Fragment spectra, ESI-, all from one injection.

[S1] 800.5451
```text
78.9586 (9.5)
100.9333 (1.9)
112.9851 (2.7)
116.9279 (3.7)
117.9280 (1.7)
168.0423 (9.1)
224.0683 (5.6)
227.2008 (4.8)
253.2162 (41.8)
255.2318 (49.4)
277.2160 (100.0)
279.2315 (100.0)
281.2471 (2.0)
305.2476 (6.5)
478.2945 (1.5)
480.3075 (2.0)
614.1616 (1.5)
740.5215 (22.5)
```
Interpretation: Level 3: PC 34:3 | C42H78NO8P | [M+HCOO]-. It comes off at 571 s. Energy setting: 35.
Peak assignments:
  740.5215: C41H75NO8P- (loss of C2H4O2)
  305.2476: C20H33O2-
  279.2315: C18H31O2-
  277.2160: C18H29O2-
  255.2318: C16H31O2-
  253.2162: C16H29O2-
  227.2008: C14H27O2-
  224.0683: C7H15NO5P-
  168.0423: C4H11NO4P-
  78.9586: O3P-

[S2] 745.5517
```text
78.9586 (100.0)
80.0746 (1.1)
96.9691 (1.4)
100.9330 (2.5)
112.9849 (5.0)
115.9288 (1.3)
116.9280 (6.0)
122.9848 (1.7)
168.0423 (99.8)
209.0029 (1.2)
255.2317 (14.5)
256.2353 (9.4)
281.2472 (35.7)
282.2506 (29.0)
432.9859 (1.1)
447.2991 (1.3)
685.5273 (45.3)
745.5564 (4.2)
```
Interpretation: Lipid: SM 34:2;O2 (C39H77N2O6P, [M+HCOO]-). Sum composition; the individual chains are not resolved. It comes off at 572 s. Energy setting: 35.
Peak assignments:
  685.5273: C38H74N2O6P- (loss of C2H4O2)
  281.2472: C18H33O2-
  255.2317: C16H31O2-
  168.0423: C4H11NO4P-
  78.9586: O3P-

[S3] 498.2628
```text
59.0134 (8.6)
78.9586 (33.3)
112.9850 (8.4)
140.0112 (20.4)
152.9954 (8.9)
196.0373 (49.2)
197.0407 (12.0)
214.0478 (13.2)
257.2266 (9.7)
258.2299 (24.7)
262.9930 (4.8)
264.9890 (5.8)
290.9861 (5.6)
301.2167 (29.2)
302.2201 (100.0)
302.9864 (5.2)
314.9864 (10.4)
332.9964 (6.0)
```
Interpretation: LPE 20:5, C25H42NO7P, [M-H]-; lysophosphatidylethanolamine by its class-specific fragments. It comes off at 572 s. Energy setting: 35.
Peak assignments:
  264.9890: C11H6O6P-
  257.2266: C19H29-
  214.0478: C5H13NO6P-
  196.0373: C5H11NO5P-
  152.9954: C3H6O5P-
  140.0112: C2H7NO4P-
  78.9586: O3P-
  59.0134: C2H3O2-

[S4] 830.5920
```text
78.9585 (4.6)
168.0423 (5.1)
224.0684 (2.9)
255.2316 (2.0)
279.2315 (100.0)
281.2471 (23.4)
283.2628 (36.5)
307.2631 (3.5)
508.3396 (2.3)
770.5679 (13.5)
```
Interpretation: PC 36:2, C44H84NO8P, [M+HCOO]-; phosphatidylcholine by its class-specific fragments. It comes off at 572 s. Energy setting: 35.
Peak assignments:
  770.5679: C43H81NO8P- (loss of C2H4O2)
  283.2628: C18H35O2-
  281.2471: C18H33O2-
  279.2315: C18H31O2-
  168.0423: C4H11NO4P-
  78.9585: O3P-

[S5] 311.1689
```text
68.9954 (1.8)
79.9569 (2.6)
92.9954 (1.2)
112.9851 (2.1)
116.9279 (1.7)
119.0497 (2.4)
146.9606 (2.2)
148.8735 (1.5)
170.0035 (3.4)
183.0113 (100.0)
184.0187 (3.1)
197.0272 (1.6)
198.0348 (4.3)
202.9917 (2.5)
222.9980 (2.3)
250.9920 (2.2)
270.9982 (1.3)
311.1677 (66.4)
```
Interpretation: Likely formula C17H28O3S ([M-H]-, ion C17H27O3S-). (p = 0.97). It comes off at 573 s. Energy setting: 35.
Possible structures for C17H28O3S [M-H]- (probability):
  4-undecan-3-ylbenzenesulfonic acid, CCCCCCCCC(CC)c1ccc(S(=O)(=O)O)cc1 (13%)
  4-undecan-6-ylbenzenesulfonic acid, CCCCCC(CCCCC)c1ccc(S(=O)(=O)O)cc1 (11%)
  C11-LAS, CCCCCCC(CCCC)c1ccc(S(=O)(=O)O)cc1 (7%)
  4-undecan-2-ylbenzenesulfonic acid, CCCCCCCCCC(C)c1ccc(S(=O)(=O)O)cc1 (7%)
  something else (62%)
Peak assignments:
  311.1677: C17H27O3S- (precursor)
  183.0113: C8H7O3S-

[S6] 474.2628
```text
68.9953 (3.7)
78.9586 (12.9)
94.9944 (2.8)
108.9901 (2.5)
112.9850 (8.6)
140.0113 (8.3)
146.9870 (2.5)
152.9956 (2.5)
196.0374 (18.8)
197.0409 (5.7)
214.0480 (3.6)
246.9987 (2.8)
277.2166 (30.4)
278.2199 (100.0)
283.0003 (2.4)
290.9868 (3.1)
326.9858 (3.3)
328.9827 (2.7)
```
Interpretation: lysophosphatidylethanolamine; LPE 18:3; C23H42NO7P; [M-H]-. It comes off at 573 s. Energy setting: 35.
Peak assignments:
  277.2166: C18H29O2-
  196.0374: C5H11NO5P-
  140.0113: C2H7NO4P-
  78.9586: O3P-

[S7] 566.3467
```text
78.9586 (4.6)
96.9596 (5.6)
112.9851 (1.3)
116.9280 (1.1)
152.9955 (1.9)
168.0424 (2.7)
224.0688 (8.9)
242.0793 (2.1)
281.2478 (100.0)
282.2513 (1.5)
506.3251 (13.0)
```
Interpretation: Lipid: LPC 18:1 (C26H52NO7P, [M+HCOO]-). It comes off at 573 s. Energy setting: 35.
Peak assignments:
  281.2478: C18H33O2-
  224.0688: C7H15NO5P-
  78.9586: O3P-

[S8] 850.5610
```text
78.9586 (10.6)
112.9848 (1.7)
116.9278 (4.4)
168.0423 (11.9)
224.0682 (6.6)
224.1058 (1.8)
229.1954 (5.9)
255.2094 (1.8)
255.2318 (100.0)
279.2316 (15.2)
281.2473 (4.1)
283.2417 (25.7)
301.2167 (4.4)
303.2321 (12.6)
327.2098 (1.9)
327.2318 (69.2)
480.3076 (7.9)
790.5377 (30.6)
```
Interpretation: Lipid: PC 16:0_22:6 (C46H80NO8P, [M+HCOO]-). It comes off at 574 s. Energy setting: 35.
Peak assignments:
  480.3076: C23H47NO7P-
  327.2318: C22H31O2-
  303.2321: C20H31O2-
  283.2417: C21H31-
  281.2473: C18H33O2-
  279.2316: C18H31O2-
  255.2318: C16H31O2-
  229.1954: C17H25-
  224.0682: C7H15NO5P-
  168.0423: C4H11NO4P-
  78.9586: O3P-

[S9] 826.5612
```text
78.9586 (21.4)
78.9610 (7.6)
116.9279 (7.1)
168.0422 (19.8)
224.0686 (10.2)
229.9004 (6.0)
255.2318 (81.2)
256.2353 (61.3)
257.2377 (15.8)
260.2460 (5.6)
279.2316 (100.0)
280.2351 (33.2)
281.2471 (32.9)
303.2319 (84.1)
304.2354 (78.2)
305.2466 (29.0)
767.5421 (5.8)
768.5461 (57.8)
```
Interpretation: Composition C45H81NO10P-; not identified further. Class: Glycerophospholipids. (p = 0.99). It comes off at 574 s. Energy setting: 35.
Peak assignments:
  305.2466: C20H33O2-
  303.2319: C20H31O2-
  281.2471: C18H33O2-
  279.2316: C18H31O2-
  255.2318: C16H31O2-
  224.0686: C7H15NO5P-
  168.0422: C4H11NO4P-
  78.9586: O3P-

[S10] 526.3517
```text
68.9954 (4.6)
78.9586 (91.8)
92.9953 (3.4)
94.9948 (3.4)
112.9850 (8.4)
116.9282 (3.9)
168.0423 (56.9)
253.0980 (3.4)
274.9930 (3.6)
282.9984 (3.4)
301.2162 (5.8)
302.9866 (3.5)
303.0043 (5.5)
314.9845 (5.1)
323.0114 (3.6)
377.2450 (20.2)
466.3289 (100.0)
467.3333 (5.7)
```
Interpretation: Composition C25H53NO8P-; not identified further. (p = 0.98). It comes off at 574 s. Energy setting: 35.
Peak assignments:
  466.3289: C23H49NO6P- (loss of C2H4O2)
  377.2450: C19H38O5P-
  168.0423: C4H11NO4P-
  78.9586: O3P-

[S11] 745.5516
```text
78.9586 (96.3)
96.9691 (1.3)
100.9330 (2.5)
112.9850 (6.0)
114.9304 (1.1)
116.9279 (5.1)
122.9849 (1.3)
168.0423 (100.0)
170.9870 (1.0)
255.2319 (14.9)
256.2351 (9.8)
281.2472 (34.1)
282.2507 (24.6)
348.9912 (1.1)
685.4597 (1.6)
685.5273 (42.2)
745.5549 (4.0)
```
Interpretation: sphingomyelin; SM 34:2;O2; C39H77N2O6P; [M+HCOO]-. It comes off at 575 s. Energy setting: 35.
Peak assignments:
  745.5549: C40H78N2O8P- (precursor)
  685.5273: C38H74N2O6P- (loss of C2H4O2)
  281.2472: C18H33O2-
  255.2319: C16H31O2-
  168.0423: C4H11NO4P-
  78.9586: O3P-

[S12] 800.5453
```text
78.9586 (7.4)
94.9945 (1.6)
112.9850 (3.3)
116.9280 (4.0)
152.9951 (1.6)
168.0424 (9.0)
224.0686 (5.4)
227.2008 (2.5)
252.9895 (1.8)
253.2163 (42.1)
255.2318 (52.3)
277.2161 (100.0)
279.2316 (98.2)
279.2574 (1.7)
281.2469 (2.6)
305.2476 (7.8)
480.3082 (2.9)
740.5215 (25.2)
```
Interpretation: PC 34:3, C42H78NO8P, [M+HCOO]-; phosphatidylcholine by its class-specific fragments. It comes off at 575 s. Energy setting: 35.
Peak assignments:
  740.5215: C41H75NO8P- (loss of C2H4O2)
  305.2476: C20H33O2-
  279.2316: C18H31O2-
  277.2161: C18H29O2-
  255.2318: C16H31O2-
  253.2163: C16H29O2-
  224.0686: C7H15NO5P-
  168.0424: C4H11NO4P-
  78.9586: O3P-

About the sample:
Sample origin: Homo sapiens
Mass spectrometer: Thermo Orbitrap Fusion Lumos Tribrid
Preparation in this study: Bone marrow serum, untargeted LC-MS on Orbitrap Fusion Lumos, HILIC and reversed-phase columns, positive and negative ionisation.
Time: day 28 after CAR T infusion
Material: bone marrow serum
Clinical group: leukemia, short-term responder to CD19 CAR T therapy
Method: reversed-phase negative
Treatment: CD19 CAR T cell therapy
Study: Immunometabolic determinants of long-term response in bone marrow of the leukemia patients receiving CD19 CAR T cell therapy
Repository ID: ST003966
